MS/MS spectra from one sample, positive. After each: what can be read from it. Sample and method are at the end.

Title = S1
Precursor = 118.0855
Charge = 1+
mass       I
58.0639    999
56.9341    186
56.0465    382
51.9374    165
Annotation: Ion formula C5H12NO2+; adduct and structure open. Confidence 1.00. Retention 0.2 min.
Peak assignments: m/z 58.0639 C3H8N+

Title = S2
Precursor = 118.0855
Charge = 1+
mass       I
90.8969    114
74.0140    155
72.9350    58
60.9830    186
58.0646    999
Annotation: Ion formula C5H12NO2+; adduct and structure open. Confidence 0.99. Retention 0.3 min.
Peak assignments: m/z 58.0646 C3H8N+

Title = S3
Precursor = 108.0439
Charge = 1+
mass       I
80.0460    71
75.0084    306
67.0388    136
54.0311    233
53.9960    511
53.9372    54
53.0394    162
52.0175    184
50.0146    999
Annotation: Likely formula C6H5NO ([M+H]+, ion C6H6NO+). Confidence 0.92. Retention 0.4 min.
Chance of each structure for C6H5NO [M+H]+: 5-methylidenepyridin-2-one, C=C1C=CC(=O)N=C1, p=0.06; 3-methylidenepyridin-2-one, C=C1C=CC=NC1=O, p=0.05; not listed, p=0.89
Peak assignments: m/z 53.0394 C4H5+; m/z 53.9960 C2NO+

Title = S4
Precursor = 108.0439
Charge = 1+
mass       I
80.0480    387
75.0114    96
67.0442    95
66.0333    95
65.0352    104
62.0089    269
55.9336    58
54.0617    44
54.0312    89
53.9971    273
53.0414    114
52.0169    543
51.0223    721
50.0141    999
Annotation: Ion formula C6H6NO+; adduct and structure open. Confidence 1.00. Retention 0.4 min.
Peak assignments: m/z 51.0223 C4H3+; m/z 52.0169 C3H2N+; m/z 53.9971 C2NO+; m/z 66.0333 C4H4N+; m/z 80.0480 C5H6N+

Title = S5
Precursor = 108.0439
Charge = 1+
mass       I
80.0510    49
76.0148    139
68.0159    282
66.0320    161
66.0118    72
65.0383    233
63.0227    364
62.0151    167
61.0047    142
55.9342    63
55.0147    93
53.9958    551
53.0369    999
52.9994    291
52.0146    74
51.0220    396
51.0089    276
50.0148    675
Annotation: Ion formula C6H6NO+; adduct and structure open. Confidence 0.98. Retention 0.4 min.
Peak assignments: m/z 51.0220 C4H3+; m/z 53.0369 C4H5+; m/z 53.9958 C2NO+; m/z 63.0227 C5H3+; m/z 65.0383 C5H5+; m/z 66.0320 C4H4N+

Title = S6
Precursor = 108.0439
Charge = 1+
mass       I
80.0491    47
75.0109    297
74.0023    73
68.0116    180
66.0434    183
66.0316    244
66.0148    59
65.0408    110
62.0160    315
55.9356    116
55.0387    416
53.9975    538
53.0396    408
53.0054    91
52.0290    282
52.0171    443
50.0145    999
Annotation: Ion formula C6H6NO+; adduct and structure open. Confidence 0.96. Retention 0.4 min.
Peak assignments: m/z 52.0171 C3H2N+; m/z 53.0396 C4H5+; m/z 53.9975 C2NO+; m/z 68.0116 C3H2NO+; m/z 80.0491 C5H6N+

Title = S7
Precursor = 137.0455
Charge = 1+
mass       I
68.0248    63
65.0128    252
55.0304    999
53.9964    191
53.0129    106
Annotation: Likely formula C5H4N4O ([M+H]+, ion C5H5N4O+). Confidence 0.97. Retention 0.5 min.
Chance of each structure for C5H4N4O [M+H]+: Allopurinol, Oc1ncnc2n[nH]cc12, p=0.30; Hypoxanthine, Oc1ncnc2nc[nH]c12, p=0.17; 8H-purin-2-ol, Oc1ncc2c(n1)=NCN=2, p=0.15; (5-formyl-2H-imidazol-4-yl)cyanamide, N#CNC1=NCN=C1C=O, p=0.14; not listed, p=0.24
Peak assignments: m/z 53.0129 C2HN2+; m/z 53.9964 C2NO+; m/z 55.0304 C2H3N2+; m/z 65.0128 C3HN2+

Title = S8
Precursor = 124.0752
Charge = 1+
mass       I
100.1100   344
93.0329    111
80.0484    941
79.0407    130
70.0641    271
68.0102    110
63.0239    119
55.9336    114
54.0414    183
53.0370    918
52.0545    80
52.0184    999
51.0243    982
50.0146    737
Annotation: Likely formula C7H9NO ([M+H]+, ion C7H10NO+). Confidence 0.94. Retention 0.5 min.
Peak assignments: m/z 51.0243 C4H3+; m/z 52.0184 C3H2N+; m/z 53.0370 C4H5+; m/z 63.0239 C5H3+; m/z 70.0641 C4H8N+; m/z 80.0484 C5H6N+; m/z 93.0329 C6H5O+

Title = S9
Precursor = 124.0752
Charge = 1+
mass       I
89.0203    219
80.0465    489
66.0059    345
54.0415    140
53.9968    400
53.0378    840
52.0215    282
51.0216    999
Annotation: Likely formula C7H9NO ([M+H]+, ion C7H10NO+). Confidence 0.93. Retention 0.6 min.
Peak assignments: m/z 51.0216 C4H3+; m/z 53.0378 C4H5+; m/z 53.9968 C2NO+

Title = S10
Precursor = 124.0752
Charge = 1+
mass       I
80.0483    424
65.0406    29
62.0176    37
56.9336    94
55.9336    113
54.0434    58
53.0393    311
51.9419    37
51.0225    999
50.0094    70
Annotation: Likely formula C7H9NO ([M+H]+, ion C7H10NO+). Confidence 0.90. Retention 0.6 min.
Peak assignments: m/z 51.0225 C4H3+; m/z 53.0393 C4H5+; m/z 80.0483 C5H6N+

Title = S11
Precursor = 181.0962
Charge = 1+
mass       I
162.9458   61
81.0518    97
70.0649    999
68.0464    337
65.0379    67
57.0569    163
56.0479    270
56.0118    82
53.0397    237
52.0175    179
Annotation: Ion formula C9H13N2O2+; adduct and structure open. Confidence 1.00. Retention 0.6 min.
Peak assignments: m/z 52.0175 C3H2N+; m/z 53.0397 C4H5+; m/z 56.0118 C2H2NO+; m/z 56.0479 C3H6N+; m/z 65.0379 C5H5+; m/z 70.0649 C4H8N+

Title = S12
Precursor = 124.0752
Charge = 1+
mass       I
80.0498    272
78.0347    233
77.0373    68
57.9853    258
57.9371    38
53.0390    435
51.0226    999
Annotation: Likely formula C7H9NO ([M+H]+, ion C7H10NO+). Confidence 0.97. Retention 0.7 min.
Peak assignments: m/z 51.0226 C4H3+; m/z 53.0390 C4H5+; m/z 77.0373 C6H5+; m/z 78.0347 C5H4N+; m/z 80.0498 C5H6N+

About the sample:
Organism: Antarctic bacteria
Instrument: Agilent QTOF
Preparation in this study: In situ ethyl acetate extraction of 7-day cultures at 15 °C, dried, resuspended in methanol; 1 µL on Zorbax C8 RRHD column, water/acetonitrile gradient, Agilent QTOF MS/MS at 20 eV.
Medium: M2
Project: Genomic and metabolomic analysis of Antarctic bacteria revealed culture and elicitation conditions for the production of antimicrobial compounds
Tags: Metabolome, Antarctic, Bacteria
